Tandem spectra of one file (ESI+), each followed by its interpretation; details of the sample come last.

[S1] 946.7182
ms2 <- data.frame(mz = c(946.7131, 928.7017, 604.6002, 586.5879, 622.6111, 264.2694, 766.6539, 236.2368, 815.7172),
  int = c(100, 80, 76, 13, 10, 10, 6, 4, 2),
  ion = c("C52H100NO13+ (precursor)", "C52H98NO12+", "C40H78NO2+", "C40H76NO+", "C40H80NO3+", "C18H34N+", "C46H88NO7+", "C16H30N+", NA))
Which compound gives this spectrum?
Ion C52H100NO13+, likely [M+H]+ of C52H99NO13; structure open. Class: Sphingolipids. (p = 1.00). Observed at 7.7 min.

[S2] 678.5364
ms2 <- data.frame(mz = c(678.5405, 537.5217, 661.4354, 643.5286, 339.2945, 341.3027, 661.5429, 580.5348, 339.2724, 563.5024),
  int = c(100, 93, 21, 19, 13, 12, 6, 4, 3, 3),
  ion = c("C37H77NO7P+ (precursor)", "C35H69O3+", NA, NA, NA, "C21H41O3+", NA, NA, NA, NA))
What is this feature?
Ion C37H77NO7P+, likely [M+H]+ of C37H76NO7P; structure open. Class: Glycerophospholipids. (p = 0.93). Observed at 7.1 min.

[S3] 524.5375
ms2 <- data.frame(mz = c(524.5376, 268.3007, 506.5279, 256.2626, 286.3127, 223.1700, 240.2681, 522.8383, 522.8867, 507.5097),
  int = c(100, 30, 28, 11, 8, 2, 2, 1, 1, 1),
  ion = c("C34H70NO2+ (precursor)", "C18H38N+", "C34H68NO+", "C16H34NO+", NA, NA, "C16H34N+", NA, NA, NA))
What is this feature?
Ion C34H70NO2+, likely [M+H]+ of C34H69NO2; structure open. (p = 0.98). Observed at 7.5 min.
Structure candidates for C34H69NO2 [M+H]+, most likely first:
- N-[(2S,3R)-3-hydroxyoctadecan-2-yl]hexadecanamide, CCCCCCCCCCCCCCCC(=O)NC(C)C(O)CCCCCCCCCCCCCCC (0.30)
- not listed (0.70)

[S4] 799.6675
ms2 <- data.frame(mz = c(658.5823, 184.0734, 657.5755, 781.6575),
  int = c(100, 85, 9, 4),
  ion = c(NA, "C5H15NO4P+", NA, NA))
Annotation?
Lipid: SM 41:2;O2 (C46H91N2O6P, [M+H]+). Observed at 7.6 min.

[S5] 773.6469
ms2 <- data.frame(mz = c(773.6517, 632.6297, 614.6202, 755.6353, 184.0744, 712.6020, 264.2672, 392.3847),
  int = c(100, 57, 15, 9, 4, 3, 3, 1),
  ion = c("C44H90N2O6P+ (precursor)", "C42H82NO2+", "C42H80NO+", NA, "C12H10NO+", "C42H83NO5P+", "C18H34N+", NA))
What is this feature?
The ion is C44H90N2O6P+. Class: Organic phosphoric acids and derivatives. (p = 1.00). Observed at 8.3 min.

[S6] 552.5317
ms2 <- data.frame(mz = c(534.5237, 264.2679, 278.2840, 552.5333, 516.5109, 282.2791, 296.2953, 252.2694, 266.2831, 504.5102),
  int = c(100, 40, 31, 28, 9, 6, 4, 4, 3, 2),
  ion = c("C35H68NO2+", "C18H34N+", "C19H36N+", "C35H70NO3+ (precursor)", "C35H66NO+", "C18H36NO+", "C19H38NO+", NA, NA, NA))
Annotation?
Cer 35:1;O2, C35H69NO3, [M+H]+; ceramide by its class-specific fragments. Observed at 7.1 min.

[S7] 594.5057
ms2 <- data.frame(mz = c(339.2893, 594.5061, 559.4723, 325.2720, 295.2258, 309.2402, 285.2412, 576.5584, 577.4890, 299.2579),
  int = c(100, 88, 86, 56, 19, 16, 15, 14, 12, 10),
  ion = c("C21H39O3+", "C36H68NO5+ (precursor)", "C36H63O4+", "C20H37O3+", "C18H31O3+", "C19H33O3+", "C17H33O3+", NA, NA, "C18H35O3+"))
What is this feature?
[M+NH4]+ of DG 33:3, C36H64O5 (rule-based lipid annotation). Observed at 7.1 min.

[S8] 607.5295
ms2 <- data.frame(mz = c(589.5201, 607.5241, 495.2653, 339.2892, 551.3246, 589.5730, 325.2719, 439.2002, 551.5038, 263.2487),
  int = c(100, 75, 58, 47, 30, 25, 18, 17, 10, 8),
  ion = c("C38H69O4+", "C38H71O5+ (precursor)", NA, "C21H39O3+", NA, NA, "C20H37O3+", NA, "C35H67O4+", NA))
Which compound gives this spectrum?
Ion C38H71O5+, likely [M+H]+ of C38H70O5; structure open. Class: Glycerolipids. (p = 0.94). Observed at 7.9 min.

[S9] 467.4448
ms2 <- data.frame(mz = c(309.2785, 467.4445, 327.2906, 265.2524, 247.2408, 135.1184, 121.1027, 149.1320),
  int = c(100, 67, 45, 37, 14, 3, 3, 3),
  ion = c("C20H37O2+", "C30H59O3+ (precursor)", "C20H39O3+", "C18H33O+", "C18H31+", NA, NA, NA))
Best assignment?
Ion formula probably C30H59O3+. Class: Fatty Acyls. (p = 0.76). Observed at 7.9 min.

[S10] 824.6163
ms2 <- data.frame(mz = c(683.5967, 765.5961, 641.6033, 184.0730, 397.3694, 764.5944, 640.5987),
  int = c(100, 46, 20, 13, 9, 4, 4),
  ion = c("C45H79O4+", NA, "C40H81O5+", "C5H15NO4P+", NA, "C45H83NO6P+", NA))
Annotation?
The ion is C47H87NO8P+. Class: Glycerophospholipids. (p = 0.96). Observed at 8.0 min.

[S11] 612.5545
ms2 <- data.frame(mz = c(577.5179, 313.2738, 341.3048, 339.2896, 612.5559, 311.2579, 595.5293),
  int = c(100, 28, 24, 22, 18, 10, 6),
  ion = c("C37H69O4+", "C19H37O3+", "C21H41O3+", "C21H39O3+", "C37H74NO5+ (precursor)", "C19H35O3+", "C37H71O5+"))
Which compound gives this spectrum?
DG 34:1, C37H70O5, [M+NH4]+; diacylglycerol by its class-specific fragments. Observed at 8.1 min.

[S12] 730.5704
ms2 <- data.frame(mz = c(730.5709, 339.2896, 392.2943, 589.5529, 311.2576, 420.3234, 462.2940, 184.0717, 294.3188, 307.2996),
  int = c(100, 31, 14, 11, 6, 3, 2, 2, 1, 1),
  ion = c("C41H81NO7P+ (precursor)", "C21H39O3+", NA, "C39H73O3+", "C19H35O3+", "C22H47NO4P+", "C23H45NO6P+", "C5H15NO4P+", NA, NA))
Best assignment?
The ion is C41H81NO7P+. (p = 1.00). Observed at 7.7 min.

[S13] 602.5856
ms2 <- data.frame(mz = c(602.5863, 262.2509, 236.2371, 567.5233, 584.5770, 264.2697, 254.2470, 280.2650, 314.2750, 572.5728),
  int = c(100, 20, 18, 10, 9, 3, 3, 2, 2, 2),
  ion = c("C40H76NO2+ (precursor)", "C18H32N+", "C16H30N+", NA, "C40H74NO+", "C18H34N+", "C16H32NO+", "C18H34NO+", NA, "C39H74NO+"))
What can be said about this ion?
The ion is C40H76NO2+. Class: Sphingolipids. (p = 0.99). Observed at 8.1 min.

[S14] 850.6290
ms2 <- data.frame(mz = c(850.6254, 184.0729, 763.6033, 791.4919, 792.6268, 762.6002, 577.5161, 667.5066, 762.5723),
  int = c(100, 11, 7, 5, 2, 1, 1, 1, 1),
  ion = c("C49H89NO8P+ (precursor)", "C5H15NO4P+", NA, NA, "C47H87NO6P+", NA, "C37H69O4+", "C39H72O6P+", NA))
Which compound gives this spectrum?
Formula only (level 4): ion C49H89NO8P+; adduct uncertain. Observed at 7.2 min.

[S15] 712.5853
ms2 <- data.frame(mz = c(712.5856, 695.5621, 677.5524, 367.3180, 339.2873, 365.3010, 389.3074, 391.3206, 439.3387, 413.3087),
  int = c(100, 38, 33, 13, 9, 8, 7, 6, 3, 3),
  ion = c("C45H78NO5+ (precursor)", "C45H75O5+", "C45H73O4+", "C23H43O3+", "C21H39O3+", NA, "C28H39N+•", "C25H43O3+", "C26H47O5+", NA))
Best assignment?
Level 3: DG 42:7 | C45H74O5 | [M+NH4]+. Observed at 8.0 min.

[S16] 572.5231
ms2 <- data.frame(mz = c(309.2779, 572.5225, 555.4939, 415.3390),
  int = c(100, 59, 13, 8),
  ion = c("C20H37O2+", "C34H70NO5+ (precursor)", "C34H67O5+", "C24H47O5+"))
Best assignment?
Ion C34H70NO5+, likely [M+NH4]+ of C34H66O5; structure open. (p = 0.99). Observed at 7.3 min.
Structure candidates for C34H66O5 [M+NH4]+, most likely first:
- CCCCCCCCC=CCCCCCCCC(=O)OCCOCCOCCOCCCCCCCCCC (in silico) (0.20)
- not listed (0.80)

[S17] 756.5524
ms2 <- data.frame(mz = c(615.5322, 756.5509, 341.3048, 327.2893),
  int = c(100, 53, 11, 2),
  ion = c("C40H71O4+", "C42H79NO8P+ (precursor)", "C21H41O3+", NA))
What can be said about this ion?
The ion is C42H79NO8P+. Class: Glycerophospholipids. (p = 1.00). Observed at 7.1 min.

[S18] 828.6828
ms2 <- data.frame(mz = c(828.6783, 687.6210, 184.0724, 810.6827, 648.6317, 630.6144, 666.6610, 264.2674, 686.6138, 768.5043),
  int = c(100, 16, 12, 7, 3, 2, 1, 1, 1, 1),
  ion = c("C48H95NO7P+ (precursor)", NA, "C5H15NO4P+", NA, NA, "C42H80NO2+", NA, "C18H34N+", NA, NA))
Best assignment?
Level 3: PC O-40:2 | C48H94NO7P | [M+H]+. Observed at 8.3 min.

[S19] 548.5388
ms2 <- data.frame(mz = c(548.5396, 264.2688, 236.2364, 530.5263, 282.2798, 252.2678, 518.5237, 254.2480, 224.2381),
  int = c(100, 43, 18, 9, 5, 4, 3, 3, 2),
  ion = c("C36H70NO2+ (precursor)", "C18H34N+", "C16H30N+", "C36H68NO+", "C18H36NO+", "C17H34N+", NA, "C16H32NO+", NA))
What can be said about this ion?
The ion is C36H70NO2+. Class: Sphingolipids. (p = 1.00). Observed at 7.5 min.

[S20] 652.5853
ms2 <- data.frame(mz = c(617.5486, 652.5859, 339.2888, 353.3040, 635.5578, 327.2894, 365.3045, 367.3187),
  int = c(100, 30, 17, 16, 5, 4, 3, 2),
  ion = c("C40H73O4+", "C40H78NO5+ (precursor)", "C21H39O3+", "C22H41O3+", "C40H75O5+", NA, NA, NA))
What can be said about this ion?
Ion C40H78NO5+, likely [M+NH4]+ of C40H74O5; structure open. Class: Glycerolipids. (p = 0.99). Observed at 8.3 min.

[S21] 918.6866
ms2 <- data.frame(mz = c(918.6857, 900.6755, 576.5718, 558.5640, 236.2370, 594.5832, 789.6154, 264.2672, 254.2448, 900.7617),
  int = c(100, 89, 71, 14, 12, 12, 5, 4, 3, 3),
  ion = c("C50H96NO13+ (precursor)", "C50H94NO12+", "C38H74NO2+", NA, "C16H30N+", "C38H76NO3+", NA, "C18H34N+", NA, NA))
What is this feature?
Ion C50H96NO13+, likely [M+H]+ of C50H95NO13; structure open. Class: Sphingolipids. (p = 1.00). Observed at 7.2 min.

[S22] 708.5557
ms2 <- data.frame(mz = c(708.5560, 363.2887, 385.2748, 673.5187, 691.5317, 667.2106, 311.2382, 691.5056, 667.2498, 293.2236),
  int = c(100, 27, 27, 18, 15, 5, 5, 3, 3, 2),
  ion = c("C45H74NO5+ (precursor)", "C23H39O3+", "C25H37O3+", "C45H69O4+", "C45H71O5+", NA, "C22H31O+", NA, NA, NA))
What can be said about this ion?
[M+NH4]+ of DG 20:3_22:6, C45H70O5 (rule-based lipid annotation). Observed at 7.5 min.

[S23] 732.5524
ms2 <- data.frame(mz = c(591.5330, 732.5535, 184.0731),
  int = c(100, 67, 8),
  ion = c("C38H71O4+", "C40H79NO8P+ (precursor)", "C5H15NO4P+"))
Identity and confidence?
The ion is C40H79NO8P+. Class: Glycerophospholipids. (p = 0.99). Observed at 7.1 min.

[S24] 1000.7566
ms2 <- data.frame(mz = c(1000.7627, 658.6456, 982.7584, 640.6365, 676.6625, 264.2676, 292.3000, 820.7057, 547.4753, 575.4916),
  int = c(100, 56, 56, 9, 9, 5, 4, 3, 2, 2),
  ion = c("C56H106NO13+ (precursor)", "C44H84NO2+", "C56H104NO12+", "C44H82NO+", "C44H86NO3+", "C18H34N+", "C20H38N+", "C50H94NO7+", NA, NA))
What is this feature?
Ion C56H106NO13+, likely [M+H]+ of C56H105NO13; structure open. Class: Sphingolipids. (p = 0.97). Observed at 8.1 min.

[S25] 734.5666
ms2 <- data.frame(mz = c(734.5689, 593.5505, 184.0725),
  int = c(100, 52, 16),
  ion = c("C40H81NO8P+ (precursor)", "C38H73O4+", "C5H15NO4P+"))
What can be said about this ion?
The ion is C40H81NO8P+. (p = 0.99). Observed at 7.5 min.

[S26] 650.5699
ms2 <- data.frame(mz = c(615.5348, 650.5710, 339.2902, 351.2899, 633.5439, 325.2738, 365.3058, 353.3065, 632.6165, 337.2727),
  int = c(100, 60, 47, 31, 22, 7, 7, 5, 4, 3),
  ion = c("C40H71O4+", "C40H76NO5+ (precursor)", "C21H39O3+", "C22H39O3+", "C40H73O5+", "C20H37O3+", "C23H41O3+", NA, NA, NA))
Which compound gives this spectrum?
diacylglycerol; DG 18:1_19:2; C40H72O5; [M+NH4]+. Chain lengths come from the fragments; sn-positions and double-bond positions are open. Observed at 7.9 min.

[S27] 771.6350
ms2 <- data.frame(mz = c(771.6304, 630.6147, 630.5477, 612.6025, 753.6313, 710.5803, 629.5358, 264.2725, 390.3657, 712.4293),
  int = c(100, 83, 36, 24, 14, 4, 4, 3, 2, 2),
  ion = c("C44H88N2O6P+ (precursor)", "C42H80NO2+", NA, NA, NA, "C42H81NO5P+", "C36H74N2O4P+", NA, NA, NA))
Which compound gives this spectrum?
Ion C44H88N2O6P+, likely [M+H]+ of C44H87N2O6P; structure open. Class: Organic phosphoric acids and derivatives. (p = 0.95). Observed at 7.8 min.

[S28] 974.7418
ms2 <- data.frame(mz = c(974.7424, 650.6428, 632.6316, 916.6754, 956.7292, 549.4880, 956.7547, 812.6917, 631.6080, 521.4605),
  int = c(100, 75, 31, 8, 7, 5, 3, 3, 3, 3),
  ion = c("C54H104NO13+ (precursor)", "C42H84NO3+", "C42H82NO2+", "C50H94NO13+", NA, "C35H65O4+", NA, "C48H94NO8+", NA, NA))
Annotation?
[M+H]+ of Hex2Cer 42:1;O2, C54H103NO13. (p = 0.91). Observed at 7.9 min.

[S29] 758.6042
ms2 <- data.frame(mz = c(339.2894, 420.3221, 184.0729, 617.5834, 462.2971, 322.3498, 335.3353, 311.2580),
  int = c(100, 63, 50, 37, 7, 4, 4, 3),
  ion = c("C21H39O3+", "C22H47NO4P+", "C5H15NO4P+", "C41H77O3+", "C23H45NO6P+", NA, NA, NA))
Identity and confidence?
The ion is C43H85NO7P+. Class: Glycerophospholipids. (p = 0.99). Observed at 8.2 min.

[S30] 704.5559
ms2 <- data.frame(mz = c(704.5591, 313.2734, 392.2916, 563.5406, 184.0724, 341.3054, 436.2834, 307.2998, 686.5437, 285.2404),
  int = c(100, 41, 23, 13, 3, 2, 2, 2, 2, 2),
  ion = c("C39H79NO7P+ (precursor)", "C19H37O3+", "C20H43NO4P+", "C37H71O3+", "C5H15NO4P+", "C21H41O3+", "C21H43NO6P+", "C21H39O+", "C39H77NO6P+", NA))
What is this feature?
The ion is C39H79NO7P+. Class: Glycerophospholipids. (p = 1.00). Observed at 7.6 min.

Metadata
Organism: Homo sapiens
Sample metadata: genotype: scrambled control; time: 24 hours; medium: delipidated serum DMEM; dose: 200 uM; method: positive mode QTOF; strain: HuH-7_Lok; material: cells; treatment: BSA-oleic acid
Study: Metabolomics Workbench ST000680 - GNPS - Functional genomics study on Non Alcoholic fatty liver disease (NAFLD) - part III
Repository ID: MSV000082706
